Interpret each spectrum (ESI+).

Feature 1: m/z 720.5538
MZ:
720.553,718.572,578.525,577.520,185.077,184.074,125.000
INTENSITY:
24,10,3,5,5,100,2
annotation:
C39H79NO8P+ precursor,-,-,C37H69O4+ (C2H10NO4P lost),-,-,-
[M+H]+ of PC 31:0, C39H78NO8P (rule-based lipid annotation). Elutes at 643 s.

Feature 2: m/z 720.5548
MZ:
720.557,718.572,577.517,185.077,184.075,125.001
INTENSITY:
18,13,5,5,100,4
[M+H]+ of PC 31:0, C39H78NO8P (rule-based lipid annotation). Elutes at 644 s.

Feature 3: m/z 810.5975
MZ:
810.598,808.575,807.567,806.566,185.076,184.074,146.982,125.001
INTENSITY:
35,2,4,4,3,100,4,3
C46H85NO8P+; most likely C46H84NO8P as [M+H]+. No structure assigned. Likely class: Glycerophospholipids. Estimated probability 0.98. Elutes at 650 s.

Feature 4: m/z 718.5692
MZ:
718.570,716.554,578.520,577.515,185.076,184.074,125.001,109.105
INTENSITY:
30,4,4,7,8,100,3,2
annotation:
C40H81NO7P+ precursor,-,C36H68NO4+ (C4H13O3P lost),-,-,-,-,-
C40H81NO7P+; most likely C40H80NO7P as [M+H]+. No structure assigned. Likely class: Glycerophospholipids. Estimated probability 0.99. Elutes at 650 s.

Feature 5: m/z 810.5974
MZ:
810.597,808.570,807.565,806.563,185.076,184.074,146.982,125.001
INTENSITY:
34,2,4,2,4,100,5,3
C46H85NO8P+; most likely C46H84NO8P as [M+H]+. No structure assigned. Likely class: Glycerophospholipids. Estimated probability 0.98. Elutes at 651 s.

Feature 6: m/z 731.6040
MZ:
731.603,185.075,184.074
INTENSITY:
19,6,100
sphingomyelin; SM 36:1;O2; C41H83N2O6P; [M+H]+. Elutes at 652 s.

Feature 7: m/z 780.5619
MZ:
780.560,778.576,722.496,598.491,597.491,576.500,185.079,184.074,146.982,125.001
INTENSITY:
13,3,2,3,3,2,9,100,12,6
C44H79NO8P+; most likely C44H78NO8P as [M+H]+. No structure assigned. Likely class: Glycerophospholipids. Estimated probability 0.96. Elutes at 655 s.

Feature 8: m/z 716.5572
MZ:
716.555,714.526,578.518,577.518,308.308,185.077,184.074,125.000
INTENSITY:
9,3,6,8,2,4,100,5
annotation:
C40H79NO7P+ precursor,-,C36H68NO4+ (C4H11O3P lost),-,-,-,-,-
ether phosphatidylcholine; PC O-32:2; C40H78NO7P; [M+H]+. Only the total of carbons and double bonds is known. Elutes at 661 s.

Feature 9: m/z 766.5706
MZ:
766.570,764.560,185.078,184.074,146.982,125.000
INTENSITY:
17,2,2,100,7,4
The ion is C44H81NO7P+. Likely class: Glycerophospholipids. Estimated probability 1.00. Elutes at 668 s.

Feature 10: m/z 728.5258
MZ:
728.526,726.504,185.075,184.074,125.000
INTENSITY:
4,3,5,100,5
C40H75NO8P+; most likely C40H74NO8P as [M+H]+. No structure assigned. Likely class: Glycerophospholipids. Estimated probability 0.92. Elutes at 670 s.

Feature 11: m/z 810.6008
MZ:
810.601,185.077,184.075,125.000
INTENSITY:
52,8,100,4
[M+H]+ of PC 38:4, C46H84NO8P (rule-based lipid annotation). Sum composition; the individual chains are not resolved. Elutes at 671 s.

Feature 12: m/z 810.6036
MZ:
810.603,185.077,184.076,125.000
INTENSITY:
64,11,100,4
C46H85NO8P+; most likely C46H84NO8P as [M+H]+. No structure assigned. Likely class: Glycerophospholipids. Estimated probability 0.97. Elutes at 672 s.

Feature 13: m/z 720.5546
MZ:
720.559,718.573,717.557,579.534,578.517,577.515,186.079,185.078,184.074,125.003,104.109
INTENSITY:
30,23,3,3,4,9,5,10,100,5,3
Fragments are those of a phosphatidylcholine. Mass fits PC 31:0, C39H78NO8P, as [M+H]+. Elutes at 674 s.

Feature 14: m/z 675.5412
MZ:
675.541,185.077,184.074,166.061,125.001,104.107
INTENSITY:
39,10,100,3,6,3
SM 32:1;O2, C37H75N2O6P, [M+H]+; sphingomyelin by its class-specific fragments. Elutes at 674 s.

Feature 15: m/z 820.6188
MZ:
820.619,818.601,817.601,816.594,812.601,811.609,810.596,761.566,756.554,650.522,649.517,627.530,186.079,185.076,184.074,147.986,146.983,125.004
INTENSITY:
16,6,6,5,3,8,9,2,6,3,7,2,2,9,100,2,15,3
The ion is C46H88NNaO7P+. Likely class: Glycerophospholipids. This ion alone may not settle the call. Estimated probability 0.95. Elutes at 678 s.

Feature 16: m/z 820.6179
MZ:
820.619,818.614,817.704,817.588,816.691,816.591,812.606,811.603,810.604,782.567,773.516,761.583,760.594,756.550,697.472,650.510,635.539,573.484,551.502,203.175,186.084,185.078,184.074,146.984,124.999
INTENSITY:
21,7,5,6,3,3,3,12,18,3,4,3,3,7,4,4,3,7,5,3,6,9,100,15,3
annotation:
-,-,-,-,-,-,-,-,-,-,-,-,-,-,-,C35H73NO7P+ (C11H15Na lost),-,-,-,-,-,-,-,-,-
The ion is C46H88NNaO7P+. Likely class: Glycerophospholipids. This ion alone may not settle the call. Estimated probability 0.94. Elutes at 679 s.

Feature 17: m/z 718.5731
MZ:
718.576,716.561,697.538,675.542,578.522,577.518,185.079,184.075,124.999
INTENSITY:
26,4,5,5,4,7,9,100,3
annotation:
C40H81NO7P+ precursor,-,-,C38H76O7P+ (C2H5N lost),-,-,-,-,-
Level 3: PC O-32:1 | C40H80NO7P | [M+H]+. Sum composition; the individual chains are not resolved. Elutes at 681 s.

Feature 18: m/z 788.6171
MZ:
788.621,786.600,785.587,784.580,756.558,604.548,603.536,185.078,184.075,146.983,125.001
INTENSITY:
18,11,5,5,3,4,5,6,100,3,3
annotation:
C44H87NO8P+ precursor,-,-,-,-,-,C39H71O4+ (C5H16NO4P lost),-,-,-,-
C44H87NO8P+; most likely C44H86NO8P as [M+H]+. No structure assigned. Likely class: Glycerophospholipids. Estimated probability 0.95. Elutes at 688 s.

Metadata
Species: Homo sapiens
Instrument: maXis
Preparation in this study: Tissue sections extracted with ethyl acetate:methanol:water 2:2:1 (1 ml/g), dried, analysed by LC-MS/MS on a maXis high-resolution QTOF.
Clinical group: cystic fibrosis
Material: lung tissue
Extract: ethyl acetate:methanol:water 2:2:1
Project: Cystic Fibrosis Human lung tissue
